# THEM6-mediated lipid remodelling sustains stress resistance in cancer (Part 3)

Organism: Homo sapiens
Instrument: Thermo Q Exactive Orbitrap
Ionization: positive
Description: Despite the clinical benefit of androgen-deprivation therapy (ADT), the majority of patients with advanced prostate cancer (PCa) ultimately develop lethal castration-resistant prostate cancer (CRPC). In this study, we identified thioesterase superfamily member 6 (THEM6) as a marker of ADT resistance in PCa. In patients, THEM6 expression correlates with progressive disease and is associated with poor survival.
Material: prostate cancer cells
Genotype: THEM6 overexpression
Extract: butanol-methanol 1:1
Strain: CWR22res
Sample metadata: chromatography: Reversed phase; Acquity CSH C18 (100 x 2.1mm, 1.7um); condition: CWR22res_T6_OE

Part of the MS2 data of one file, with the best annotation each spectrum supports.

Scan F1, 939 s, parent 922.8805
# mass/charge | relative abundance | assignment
71.0858 | 334 | C5H11+
173.9117 | 365 | 
184.9000 | 370 | 
304.0856 | 451 | 
537.4805 | 479 | 
593.5460 | 518 | C38H73O4+
607.5620 | 504 | C39H75O4+
621.5820 | 786 | C40H77O4+
635.5962 | 902 | C41H79O4+
649.6044 | 1000 | 
694.0591 | 537 | 
782.7114 | 480 | 
784.3120 | 472 | 
852.6443 | 452 | 
Assignment: Level 3: TG 55:0 | C58H112O6 | [M+NH4]+. Sum composition; the individual chains are not resolved.

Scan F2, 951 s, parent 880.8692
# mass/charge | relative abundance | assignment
65.0122 | 89 | 
71.0854 | 299 | C5H11+
85.1009 | 255 | C6H13+
99.1168 | 115 | C7H15+
137.1328 | 119 | C10H17+
579.5632 | 133 | 
593.5790 | 202 | 
607.6021 | 1000 | C40H79O3+
Assignment: Likely formula C56H110O5 ([M+NH4]+, ion C56H114NO5+). Class: Glycerolipids.

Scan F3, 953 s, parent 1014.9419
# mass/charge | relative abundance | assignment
456.9461 | 210 | 
499.1806 | 250 | 
518.4260 | 227 | 
603.5369 | 768 | 
689.6321 | 275 | C44H83NO4+•
715.6607 | 1000 | C47H87O4+
Assignment: The ion is best explained as C65H124NO6+.

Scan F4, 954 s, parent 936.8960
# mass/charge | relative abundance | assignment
98.9430 | 354 | 
387.4753 | 338 | 
466.8307 | 417 | 
537.9495 | 350 | 
551.5016 | 568 | C35H67O4+
663.6252 | 1000 | C43H83O4+
678.3062 | 442 | 
Assignment: triacylglycerol; TG 56:0; C59H114O6; [M+NH4]+.

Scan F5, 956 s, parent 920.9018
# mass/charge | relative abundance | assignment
69.0698 | 61 | C5H9+
71.0855 | 191 | C5H11+
71.9596 | 45 | 
81.0696 | 35 | 
83.0853 | 96 | C6H11+
85.1009 | 148 | C6H13+
95.0852 | 41 | C7H11+
97.1010 | 126 | C7H13+
109.1008 | 32 | 
111.1166 | 75 | C8H15+
125.1320 | 34 | 
391.3923 | 33 | 
537.5218 | 36 | 
551.5026 | 134 | C35H67O4+
565.5556 | 30 | 
577.5181 | 64 | 
619.5995 | 46 | C41H79O3+
621.6164 | 134 | C41H81O3+
647.6317 | 1000 | C43H83O3+
Assignment: Best ion formula, uncertain: C59H118NO5+.

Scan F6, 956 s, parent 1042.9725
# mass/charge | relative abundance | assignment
240.1324 | 314 | 
419.1568 | 350 | 
631.5518 | 410 | C40H73NO4+•
715.6574 | 572 | C47H87O4+
743.6788 | 1000 | C48H89NO4+•
864.5143 | 381 | 
Assignment: Composition C67H128NO6+; not identified further. Class: Glycerolipids.

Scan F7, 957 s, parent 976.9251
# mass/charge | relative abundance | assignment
400.1925 | 127 | 
563.5058 | 182 | 
577.5183 | 536 | C37H69O4+
591.5305 | 292 | C38H71O4+
677.6400 | 1000 | C44H85O4+
689.6292 | 196 | C44H83NO4+•
703.6528 | 647 | 
741.0656 | 122 | 
Assignment: [M+NH4]+ of TG 59:1, C62H118O6 (rule-based lipid annotation). Sum composition; the individual chains are not resolved.

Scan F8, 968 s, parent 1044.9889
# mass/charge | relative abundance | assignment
135.1398 | 277 | 
308.9603 | 315 | 
605.5469 | 457 | C39H73O4+
633.5718 | 431 | 
689.6439 | 469 | C45H85O4+
735.2703 | 285 | 
743.6919 | 592 | C49H91O4+
745.6975 | 587 | 
756.0225 | 389 | 
771.7186 | 1000 | C51H95O4+
Assignment: Likely formula C67H126O6 ([M+NH4]+, ion C67H130NO6+). Class: Glycerolipids.
